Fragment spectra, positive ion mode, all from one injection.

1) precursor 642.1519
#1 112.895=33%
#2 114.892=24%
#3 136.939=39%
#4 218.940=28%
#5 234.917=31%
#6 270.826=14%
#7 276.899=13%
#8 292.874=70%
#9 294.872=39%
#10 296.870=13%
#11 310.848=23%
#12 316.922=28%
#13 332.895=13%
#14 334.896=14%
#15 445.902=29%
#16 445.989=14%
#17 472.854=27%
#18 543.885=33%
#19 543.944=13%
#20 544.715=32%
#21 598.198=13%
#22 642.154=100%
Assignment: Not annotated. Retention 24 s.

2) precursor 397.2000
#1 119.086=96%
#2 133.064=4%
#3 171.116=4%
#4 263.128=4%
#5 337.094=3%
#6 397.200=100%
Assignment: Assigned ions: 263.128 C15H19O4+, 119.086 C9H11+. Ion formula C24H29O5+; adduct and structure open. Retention 33 s.
Possible structures for C24H30O6 [M+H-H2O]+ (probability): Dimethyldibenzylidene sorbitol, Cc1ccc(C2OC3COC(c4ccc(C)c(C)c4)OC3C(C(O)CO)O2)cc1C 0.21 | Cc1ccc(C)c(C2OC3COC(c4cc(C)ccc4C)OC3C(C(O)CO)O2)c1 0.07 | none of these 0.72

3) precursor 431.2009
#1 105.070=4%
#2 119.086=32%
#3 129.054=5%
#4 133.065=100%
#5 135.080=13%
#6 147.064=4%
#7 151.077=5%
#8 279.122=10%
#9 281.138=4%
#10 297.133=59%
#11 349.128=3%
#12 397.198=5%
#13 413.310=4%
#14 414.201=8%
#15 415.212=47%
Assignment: Not annotated. Retention 33 s.

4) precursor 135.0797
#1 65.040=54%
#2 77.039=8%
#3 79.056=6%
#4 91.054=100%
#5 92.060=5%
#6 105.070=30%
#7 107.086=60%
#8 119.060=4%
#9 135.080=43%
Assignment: Peaks explained: 107.086 C8H11+, 91.054 C7H7+. Ion C9H11O+, likely [M+H]+ of C9H10O; structure open. Likely class: Benzene and substituted derivatives. Retention 43 s.
Possible structures for C9H10O [M+H]+ (probability): 3,4-Dimethylbenzaldehyde, Cc1ccc(C=O)cc1C 0.10 | 2,4-Dimethylbenzaldehyde, Cc1ccc(C=O)c(C)c1 0.10 | none of these 0.80

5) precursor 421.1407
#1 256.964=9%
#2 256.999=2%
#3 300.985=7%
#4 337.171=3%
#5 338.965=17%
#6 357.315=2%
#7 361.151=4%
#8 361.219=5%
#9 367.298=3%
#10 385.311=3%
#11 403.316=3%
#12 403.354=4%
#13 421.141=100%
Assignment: No annotation. Retention 62 s.

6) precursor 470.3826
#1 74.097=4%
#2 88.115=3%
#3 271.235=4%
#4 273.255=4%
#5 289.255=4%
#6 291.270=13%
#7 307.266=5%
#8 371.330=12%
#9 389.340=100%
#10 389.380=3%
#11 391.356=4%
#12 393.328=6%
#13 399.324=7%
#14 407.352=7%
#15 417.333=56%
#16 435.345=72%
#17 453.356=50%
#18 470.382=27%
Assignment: Assigned ions: 453.356 C27H49O5+, 435.345 C27H47O4+, 417.333 C27H45O3+, 389.340 C26H45O2+, 371.330 C26H43O+, 291.270 C20H35O+. Ion formula C27H52NO5+; adduct and structure open. Retention 67 s.

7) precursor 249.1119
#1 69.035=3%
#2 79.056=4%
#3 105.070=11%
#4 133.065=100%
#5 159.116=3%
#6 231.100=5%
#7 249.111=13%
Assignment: Fragments: 231.100 C14H15O3+, 133.065 C9H9O+, 105.070 C8H9+. Ion formula C14H17O4+; adduct and structure open. Retention 76 s.

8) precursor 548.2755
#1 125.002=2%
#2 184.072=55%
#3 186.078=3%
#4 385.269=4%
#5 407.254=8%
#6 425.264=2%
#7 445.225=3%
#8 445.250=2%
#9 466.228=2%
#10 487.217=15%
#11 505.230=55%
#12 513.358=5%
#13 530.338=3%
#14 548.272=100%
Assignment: Ion formula C27H44NNaO7P+; adduct and structure open. Likely class: Glycerophospholipids. Retention 78 s.

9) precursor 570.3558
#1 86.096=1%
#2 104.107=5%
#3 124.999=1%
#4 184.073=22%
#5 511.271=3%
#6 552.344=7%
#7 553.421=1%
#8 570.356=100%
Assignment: Assigned ions: 552.344 C30H51NO6P+, 184.073 C5H15NO4P+, 104.107 C5H14NO+. [M+H]+ of LPC 22:5, C30H52NO7P (rule-based lipid annotation). Double-bond position and branching are not determined. Retention 93 s.

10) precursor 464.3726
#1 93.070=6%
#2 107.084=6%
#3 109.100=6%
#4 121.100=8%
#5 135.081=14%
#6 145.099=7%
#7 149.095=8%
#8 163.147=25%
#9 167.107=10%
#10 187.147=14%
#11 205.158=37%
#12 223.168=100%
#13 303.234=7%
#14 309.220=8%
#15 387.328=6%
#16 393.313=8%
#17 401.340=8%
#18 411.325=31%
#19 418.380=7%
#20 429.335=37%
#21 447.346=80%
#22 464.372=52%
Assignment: Assigned ions: 447.346 C28H47O4+, 429.335 C28H45O3+, 223.168 C14H23O2+. Best ion formula, uncertain: C28H50NO4+. Retention 95 s.

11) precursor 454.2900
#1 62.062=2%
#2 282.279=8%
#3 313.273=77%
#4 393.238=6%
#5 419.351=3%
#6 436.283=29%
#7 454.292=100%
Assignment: Level 3: C21H44NO7P | [M+H]+ | LPE 16:0 or isomer. The spectrum gives chain length, not branching or attachment site. Belongs to lysophosphatidylethanolamine. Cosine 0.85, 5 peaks. Retention 107 s.

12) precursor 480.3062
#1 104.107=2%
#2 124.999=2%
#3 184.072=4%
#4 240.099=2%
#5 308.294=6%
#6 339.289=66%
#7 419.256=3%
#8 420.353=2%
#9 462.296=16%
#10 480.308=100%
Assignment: Main product ions: 462.296 C23H45NO6P+, 339.289 C21H39O3+. Ion formula C23H47NO7P+; adduct and structure open. Likely class: Glycerophospholipids. Retention 110 s.

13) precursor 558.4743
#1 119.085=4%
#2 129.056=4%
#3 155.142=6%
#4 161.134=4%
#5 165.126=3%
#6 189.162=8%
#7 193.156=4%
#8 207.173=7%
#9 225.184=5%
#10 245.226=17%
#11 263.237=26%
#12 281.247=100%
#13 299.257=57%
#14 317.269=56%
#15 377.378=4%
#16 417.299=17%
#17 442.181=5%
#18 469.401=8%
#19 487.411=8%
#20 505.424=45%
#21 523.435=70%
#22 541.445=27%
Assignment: Fragment formulas: 523.435 C32H59O5+, 299.257 C18H35O3+, 281.247 C18H33O2+. Best ion formula, uncertain: C32H64NO6+. Retention 115 s.

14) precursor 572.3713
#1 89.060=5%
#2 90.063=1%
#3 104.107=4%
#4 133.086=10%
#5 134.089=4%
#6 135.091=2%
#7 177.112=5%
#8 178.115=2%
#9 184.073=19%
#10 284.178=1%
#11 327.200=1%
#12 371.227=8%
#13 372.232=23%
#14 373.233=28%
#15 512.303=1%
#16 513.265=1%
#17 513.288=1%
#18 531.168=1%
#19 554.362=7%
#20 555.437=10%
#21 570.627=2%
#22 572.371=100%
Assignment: Main product ions: 554.362 C30H53NO6P+, 373.233 C16H38O7P+, 372.232 C19H35NO4P+, 184.073 C5H15NO4P+, 104.107 C5H14NO+. [M+H]+ of LPC 22:4, C30H54NO7P (rule-based lipid annotation). Double-bond position and branching are not determined. Retention 116 s.

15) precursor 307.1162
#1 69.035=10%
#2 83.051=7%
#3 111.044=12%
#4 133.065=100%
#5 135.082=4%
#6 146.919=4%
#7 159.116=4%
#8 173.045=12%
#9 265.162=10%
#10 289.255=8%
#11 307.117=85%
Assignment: Fragment formulas: 173.045 C7H9O5+, 133.065 C9H9O+, 111.044 C6H7O2+, 69.035 C4H5O+. Ion formula C16H19O6+; adduct and structure open. Retention 127 s.

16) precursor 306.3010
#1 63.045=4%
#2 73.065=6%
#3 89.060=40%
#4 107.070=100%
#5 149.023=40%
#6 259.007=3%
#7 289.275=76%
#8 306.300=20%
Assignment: Assigned ions: 289.275 C17H37O3+, 107.070 C4H11O3+, 73.065 C4H9O+. Ion C17H40NO3+, likely [M+NH4]+ of C17H36O3; structure open. Likely class: Organooxygen compounds. Retention 143 s.
Possible structures for C17H36O3 [M+NH4]+ (probability): 2-(2-tridecoxyethoxy)ethanol, CCCCCCCCCCCCCOCCOCCO 0.44 | 2-[2-(11-methyldodecoxy)ethoxy]ethanol, CC(C)CCCCCCCCCCOCCOCCO 0.03 | none of these 0.53

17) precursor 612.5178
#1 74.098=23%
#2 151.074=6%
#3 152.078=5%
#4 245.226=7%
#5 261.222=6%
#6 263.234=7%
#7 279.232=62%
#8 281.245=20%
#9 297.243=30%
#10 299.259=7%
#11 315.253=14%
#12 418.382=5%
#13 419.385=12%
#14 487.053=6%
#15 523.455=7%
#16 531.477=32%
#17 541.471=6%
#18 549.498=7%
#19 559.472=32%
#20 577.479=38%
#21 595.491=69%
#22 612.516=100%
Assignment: Fragment formulas: 595.491 C36H67O6+, 577.479 C36H65O5+, 279.232 C18H31O2+. Ion C36H70NO6+, likely [M+NH4]+ of C36H66O6; structure open. Retention 177 s.
Possible structures for C36H66O6 [M+NH4]+ (probability): O=C(O)CCCCCCCC=CCCCCCCCCOC(=O)CCCCCCCC1OC1CCCCCCCCO 0.05 | CCCCCCCCC1OC1CCCCCCCC(=O)OC(CCCCCCC1OC1CCCCCCCC)C(=O)O (in silico) 0.05 | none of these 0.90

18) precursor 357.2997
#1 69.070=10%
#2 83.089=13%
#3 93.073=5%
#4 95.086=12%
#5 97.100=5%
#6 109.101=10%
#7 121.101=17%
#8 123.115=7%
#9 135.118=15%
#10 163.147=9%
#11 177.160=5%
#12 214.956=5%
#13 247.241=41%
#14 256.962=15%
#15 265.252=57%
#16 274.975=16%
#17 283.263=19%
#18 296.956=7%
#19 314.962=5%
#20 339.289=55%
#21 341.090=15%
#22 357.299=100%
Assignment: Main product ions: 339.289 C21H39O3+, 265.252 C18H33O+, 247.241 C18H31+. Lipid MG 18:1 (C21H40O4, [M+H]+); chains and positions are not fixed. Retention 178 s.

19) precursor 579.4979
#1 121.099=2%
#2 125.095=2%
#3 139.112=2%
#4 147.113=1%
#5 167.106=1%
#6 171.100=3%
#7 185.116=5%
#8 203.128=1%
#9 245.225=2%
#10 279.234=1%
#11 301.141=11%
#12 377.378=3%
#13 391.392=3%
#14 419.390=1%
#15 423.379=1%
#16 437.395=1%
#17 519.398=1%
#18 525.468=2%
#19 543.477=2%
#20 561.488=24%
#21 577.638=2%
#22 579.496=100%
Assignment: Peaks explained: 561.488 C36H65O4+, 543.477 C36H63O3+, 391.392 C27H51O+, 377.378 C26H49O+, 185.116 C10H17O3+, 125.095 C8H13O+. Formula only (level 4): C36H66O5, [M+H]+. Retention 185 s.

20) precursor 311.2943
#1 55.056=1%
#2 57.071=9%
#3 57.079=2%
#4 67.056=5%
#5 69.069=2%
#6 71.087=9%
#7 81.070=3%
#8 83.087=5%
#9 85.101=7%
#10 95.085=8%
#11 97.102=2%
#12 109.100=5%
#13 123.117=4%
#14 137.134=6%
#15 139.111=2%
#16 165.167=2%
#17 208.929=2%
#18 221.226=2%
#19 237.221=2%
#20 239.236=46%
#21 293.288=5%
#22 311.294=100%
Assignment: Assigned ions: 239.236 C16H31O+, 95.085 C7H11+, 71.087 C5H11+. Ion formula C20H39O2+; adduct and structure open. Retention 235 s.

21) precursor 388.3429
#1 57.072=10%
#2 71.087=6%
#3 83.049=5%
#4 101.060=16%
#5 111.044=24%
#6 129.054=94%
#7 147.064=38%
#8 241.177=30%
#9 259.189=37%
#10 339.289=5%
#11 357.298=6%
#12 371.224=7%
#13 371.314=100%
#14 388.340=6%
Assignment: Main product ions: 371.314 C22H43O4+, 259.189 C14H27O4+, 147.064 C6H11O4+, 129.054 C6H9O3+, 111.044 C6H7O2+, 101.060 C5H9O2+. Ion formula C22H46NO4+; adduct and structure open. Likely class: Fatty Acyls. Retention 254 s.

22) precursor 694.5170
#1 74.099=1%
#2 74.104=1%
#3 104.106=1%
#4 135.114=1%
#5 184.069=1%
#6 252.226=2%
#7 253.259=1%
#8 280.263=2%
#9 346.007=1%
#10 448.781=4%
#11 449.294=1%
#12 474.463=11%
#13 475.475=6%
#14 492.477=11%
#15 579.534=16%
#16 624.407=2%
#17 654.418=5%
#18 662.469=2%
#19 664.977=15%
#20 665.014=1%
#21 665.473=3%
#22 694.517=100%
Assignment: No confident match or formula. Retention 314 s.

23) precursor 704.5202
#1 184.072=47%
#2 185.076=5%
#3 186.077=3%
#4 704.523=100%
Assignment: Lipid: PC 30:1 (C38H74NO8P, [M+H]+). Sum composition; the individual chains are not resolved. Retention 332 s.

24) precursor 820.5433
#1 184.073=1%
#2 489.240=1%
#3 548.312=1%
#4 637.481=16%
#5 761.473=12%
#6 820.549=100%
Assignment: Ion C44H80NNaO9P+, likely [M+Na]+ of C44H80NO9P; structure open. Likely class: Glycerophospholipids. Retention 335 s.

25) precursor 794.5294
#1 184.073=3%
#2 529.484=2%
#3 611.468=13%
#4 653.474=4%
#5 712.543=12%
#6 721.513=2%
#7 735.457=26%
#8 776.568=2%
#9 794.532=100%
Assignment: Ion C42H78NNaO9P+, likely [M+Na]+ of C42H78NO9P; structure open. Likely class: Glycerophospholipids. Retention 337 s.

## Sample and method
Organism: Homo sapiens
Preparation in this study: Serum lipid extraction.
Clinical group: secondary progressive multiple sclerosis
Method: LC-QTOF positive mode
Material: serum
Project: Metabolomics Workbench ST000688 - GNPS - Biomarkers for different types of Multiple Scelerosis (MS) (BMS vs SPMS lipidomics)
Keywords: Metabolomics Workbench, ST000688, MS analysis
Accession: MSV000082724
